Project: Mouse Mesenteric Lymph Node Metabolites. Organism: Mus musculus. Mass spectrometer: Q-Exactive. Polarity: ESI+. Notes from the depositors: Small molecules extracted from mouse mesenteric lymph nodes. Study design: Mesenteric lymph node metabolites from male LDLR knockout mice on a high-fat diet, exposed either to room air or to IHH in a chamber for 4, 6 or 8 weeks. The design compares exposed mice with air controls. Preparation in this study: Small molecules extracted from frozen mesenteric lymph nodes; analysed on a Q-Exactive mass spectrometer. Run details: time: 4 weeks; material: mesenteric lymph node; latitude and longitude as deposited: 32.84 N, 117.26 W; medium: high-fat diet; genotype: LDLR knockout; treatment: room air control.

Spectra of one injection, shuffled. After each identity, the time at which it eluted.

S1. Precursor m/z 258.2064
243.1452 15
241.2028 18
240.2726 19
240.1959 100 C14H26NO2+
214.1649 5
194.1907 31 C13H24N+
177.1665 13
172.9547 7
156.1770 12
138.1291 6
121.1027 11
97.1022 16 C7H13+
95.0865 28 C7H11+
83.0864 15 C6H11+
81.0707 16 C6H9+
69.0708 14 C5H9+
57.0708 13 C4H9+
55.0551 5 C4H7+
Result: Likely formula C14H27NO3 ([M+H]+, ion C14H28NO3+). Class: Fatty Acyls. Elutes at 4.1 min.
Candidates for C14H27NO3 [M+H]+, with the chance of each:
  14-amino-14-oxotetradecanoic acid, NC(=O)CCCCCCCCCCCCC(=O)O (in silico) (0.16)
  something else (0.84)

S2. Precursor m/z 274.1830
257.1601 8
250.9419 6
232.9303 7
200.2045 22
179.1433 37 C12H19O+
162.1379 7
161.1324 47 C12H17+
138.1370 12
137.1327 100 C10H17+
135.1184 23
133.1021 9 C10H13+
119.0869 16
109.1019 6 C8H13+
97.1020 7 C7H13+
95.0855 48 C7H11+
83.0862 6 C6H11+
81.0700 41 C6H9+
67.0552 15 C5H7+
Result: Ion formula C14H28NO2S+; adduct and structure open. Elutes at 4.0 min.

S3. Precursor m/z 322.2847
322.2849 80 precursor
304.2789 4
113.0917 5
112.0870 81 C5H10N3+
96.0648 5
95.0604 100 C5H7N2+
87.0450 2
Result: Likely formula C19H35N3O ([M+H]+, ion C19H36N3O+). Class: Fatty Acyls. Elutes at 4.8 min.
Candidates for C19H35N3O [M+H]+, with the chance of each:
  histamine-C14:0, CCCCCCCCCCCCCC(=O)NCCc1ncc[nH]1 (0.17)
  something else (0.83)

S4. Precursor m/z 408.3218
408.3222 100 precursor
391.2983 7 C23H39N2O3+
331.2990 4
293.2115 10 C18H29O3+
113.0714 4 C5H9N2O+
112.0869 42 C5H10N3+
95.0604 36 C5H7N2+
77.1014 3
57.0709 3 C4H9+
Result: Likely formula C23H41N3O3 ([M+H]+, ion C23H42N3O3+). Class: Fatty Acyls. Elutes at 3.5 min.
Candidates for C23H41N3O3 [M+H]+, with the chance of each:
  O=C(O)CCCCCCCCCCCCCCCCC(=O)NCCc1cnc[nH]1 (in silico) (0.11)
  CCCCCCCCCCCCCCCCC(=O)NC(Cc1ncc[nH]1)C(=O)O (0.09)
  2-(heptadecanoylamino)-3-(1H-imidazol-5-yl)propanoic acid, CCCCCCCCCCCCCCCCC(=O)NC(Cc1cnc[nH]1)C(=O)O (in silico) (0.03)
  something else (0.77)

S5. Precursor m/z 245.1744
190.1189 9
189.1124 100 C9H17O4+
171.1016 16 C9H15O3+
153.0911 16
143.1088 18
135.0807 15
126.1013 10
125.0963 95 C8H13O+
124.0872 38
107.0855 21 C8H11+
97.1012 74 C7H13+
93.0709 6 C7H9+
83.0856 21 C6H11+
81.0707 5 C6H9+
79.0552 6 C6H7+
67.0552 6 C5H7+
57.0708 6 C4H9+
55.0548 12 C4H7+
Result: Likely formula C13H24O4 ([M+H]+, ion C13H25O4+). Elutes at 4.9 min.
Candidates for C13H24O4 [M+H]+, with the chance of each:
  9-butoxy-9-oxononanoic acid, CCCCOC(=O)CCCCCCCC(=O)O (in silico) (0.16)
  something else (0.84)

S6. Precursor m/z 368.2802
368.2813 43 precursor
350.3287 4
349.3281 5
327.1895 4
183.1890 11
161.1340 5
133.1030 3
123.1187 10
109.1026 11
97.1019 5 C7H13+
95.0866 12 C7H11+
86.0323 4
85.0285 100 C4H5O2+
83.0863 5 C6H11+
81.0707 10 C6H9+
69.0707 6 C5H9+
67.0549 4 C5H7+
60.0817 11 C3H10N+
Result: Ion formula C21H38NO4+; adduct and structure open. Elutes at 4.8 min.

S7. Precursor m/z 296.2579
296.2578 100 precursor
279.2549 3
278.2472 21 C18H32NO+
250.9427 11
250.9179 3
232.9282 11
145.1028 3
140.1450 5
121.1023 2 C9H13+
109.1024 8
107.0864 3 C8H11+
97.1018 2 C7H13+
95.0866 10 C7H11+
93.0709 2 C7H9+
83.0865 2 C6H11+
81.0701 10 C6H9+
69.0707 3 C5H9+
67.0551 6 C5H7+
Result: Ion formula C18H34NO2+; adduct and structure open. Elutes at 4.0 min.
Candidates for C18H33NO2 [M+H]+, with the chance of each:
  18-aminooctadeca-9,12-dienoic acid, NCCCCCC=CCC=CCCCCCCCC(=O)O (0.10)
  CCCCCCC1=NC(CCCCCCCC(=O)O)CC1 (in silico) (0.04)
  something else (0.86)

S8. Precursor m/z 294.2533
294.2534 73 precursor
277.2210 6
276.2446 4
271.0924 12
135.1181 3
121.1025 3
119.0867 5 C9H11+
112.0871 74 C5H10N3+
109.1024 5
96.0647 6
95.0862 3
95.0604 100 C5H7N2+
93.0704 2
83.0863 2
81.0705 4 C6H9+
71.0863 2
69.0708 5 C5H9+
67.0551 2
Result: Likely formula C17H31N3O ([M+H]+, ion C17H32N3O+). Elutes at 4.3 min.

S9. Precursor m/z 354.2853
310.2339 6
309.2258 32 C15H33O6+
308.9040 20
255.7886 5
175.1347 8
140.0696 5
123.0819 5
117.0910 50 C6H13O2+
89.0604 6 C4H9O2+
86.0972 8
75.0262 4
70.0657 6
66.0833 3
59.0496 100 C3H7O+
Result: Likely formula C17H36O6 ([M+NH4]+, ion C17H40NO6+). Elutes at 2.9 min.
Candidates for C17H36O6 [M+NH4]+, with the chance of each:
  CCOCC(C)OCC(C)OCC(C)OCC(C)OCC(C)O (0.46)
  CCOC(C)COC(C)COC(C)COC(C)COC(C)CO (0.29)
  something else (0.25)

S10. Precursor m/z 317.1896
317.1892 67 precursor
301.1691 5
300.1621 28 C15H26NO3S+
273.1754 4
272.1718 15
271.1858 4 C14H27N2OS+
255.1636 11
254.1568 36 C14H24NOS+
237.1345 13
197.1763 16
196.1700 100 C12H22NO+
177.1289 5
149.1340 4
137.0435 5
97.0117 12 C5H5S+
95.0863 6 C7H11+
85.0290 10 C4H5O2+
72.0816 4 C4H10N+
Result: Likely formula C15H28N2O3S ([M+H]+, ion C15H29N2O3S+). Elutes at 2.9 min.

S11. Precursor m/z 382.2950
382.2955 95 precursor
255.1593 5
241.1434 4
203.1826 5
153.1274 6
147.1171 4 C11H15+
144.1020 7 C7H14NO2+
139.1118 4
123.1170 22 C9H15+
109.1013 25 C8H13+
97.1012 6 C7H13+
95.0857 6 C7H11+
86.0317 5
85.0285 100 C4H5O2+
83.0857 9 C6H11+
81.0700 6 C6H9+
69.0702 63 C5H9+
60.0812 27 C3H10N+
Result: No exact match. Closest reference: CAR 18:2 ([M+H]+ 424.3421), shifted by -42.0470 (-C3H6). Formula C22H39NO4, [M+H]+. Likely change: C3H6 fewer (shorter chain). The scaffold is a hypothesis. Elutes at 4.7 min.

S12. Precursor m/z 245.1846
227.0880 2
213.1126 3
199.1828 2
182.0287 2
169.0882 7
132.1030 4 C6H14NO2+
129.1035 2
124.0886 9
123.0815 2
109.0661 7
100.0769 2
87.1008 7
86.0965 100 C5H12N+
85.0294 15
84.0819 3 C5H10N+
Result: C12H24N2O3, [M+H]+: Leucylleucine or an isomer (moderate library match). CC(C)CC(N)C(=O)NC(CC(C)C)C(=O)O Ambiguous: H-Leu-Ile-OH (CCC(C)C(NC(=O)C(N)CC(C)C)C(=O)O) fits too. Elutes at 2.0 min.

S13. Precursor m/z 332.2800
279.2321 61 C18H31O2+
191.1822 30
153.1292 26
149.1340 12
135.1171 100 C10H15+
123.1175 15 C9H15+
121.1016 44 C9H13+
113.0971 18 C7H13O+
109.1012 52 C8H13+
107.0857 35 C8H11+
95.0855 80 C7H11+
93.0705 11 C7H9+
83.0863 32 C6H11+
81.0701 50 C6H9+
71.0863 12 C5H11+
69.0708 33 C5H9+
67.0551 23 C5H7+
57.0706 18 C4H9+
Result: Likely formula C18H34O4 ([M+NH4]+, ion C18H38NO4+). Elutes at 4.9 min.

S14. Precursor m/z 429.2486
412.2493 9
411.2370 22 C22H35O7+
355.1796 4
294.1813 5
293.1736 31 C17H25O4+
291.7052 3
265.1817 4
238.1195 13 C13H18O4+•
237.1119 100 C13H17O4+
237.0899 6
219.1044 5
210.1239 10
209.1173 54 C12H17O3+
191.1098 10
181.0522 14
153.0562 5
83.0499 5 C5H7O+
57.0706 9 C4H9+
Result: Likely formula C22H36O8 ([M+H]+, ion C22H37O8+). Elutes at 4.2 min.

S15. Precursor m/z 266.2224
266.2222 67 precursor
248.2145 4
112.0869 71 C5H10N3+
96.0644 4
95.0604 100 C5H7N2+
81.0704 4
69.0709 2
57.0706 2
Result: Likely formula C15H27N3O ([M+H]+, ion C15H28N3O+). Elutes at 3.7 min.

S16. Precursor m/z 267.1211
267.1222 43 precursor
161.0823 4
159.0805 9 C11H11O+
149.0619 5
121.1028 4
121.0665 4
108.0539 7
107.0493 100 C7H7O+
101.0598 10 C5H9O2+
95.0867 4 C7H11+
83.0864 4 C6H11+
83.0493 23 C5H7O+
81.0707 2
71.0495 15 C4H7O+
69.0708 4 C5H9+
67.0551 2
57.0709 5 C4H9+
55.0552 4 C4H7+
Result: Ion formula C14H19O5+; adduct and structure open. Elutes at 4.7 min.

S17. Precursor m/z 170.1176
170.1176 56 precursor
153.0911 15 C9H13O2+
148.9772 21
142.1228 29 C8H16NO+
135.0806 40 C9H11O+
125.0963 96 C8H13O+
124.1123 47 C8H14N+
109.1013 78 C8H13+
107.0856 94 C8H11+
97.1012 100 C7H13+
93.0699 22 C7H9+
89.0710 89
83.0856 88 C6H11+
81.0700 20 C6H9+
79.0544 39 C6H7+
72.0447 58 C3H6NO+
67.0546 57 C5H7+
55.0547 42 C4H7+
Result: Ion formula C9H16NO2+; adduct and structure open. Elutes at 2.2 min.

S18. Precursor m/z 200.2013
200.2011 100 precursor
177.9582 3
155.9765 2
146.9635 5
131.9761 5
128.9522 3
116.1082 2
114.0564 5
102.0915 9 C5H12NO+
100.0767 5 C5H10NO+
98.9853 2
95.0865 2 C7H11+
88.0758 14 C4H10NO+
74.0966 15 C4H12N+
74.0607 2 C3H8NO+
71.0864 2 C5H11+
69.0705 2 C5H9+
57.0708 8 C4H9+
Result: Likely formula C12H25NO ([M+H]+, ion C12H26NO+). Elutes at 5.2 min.
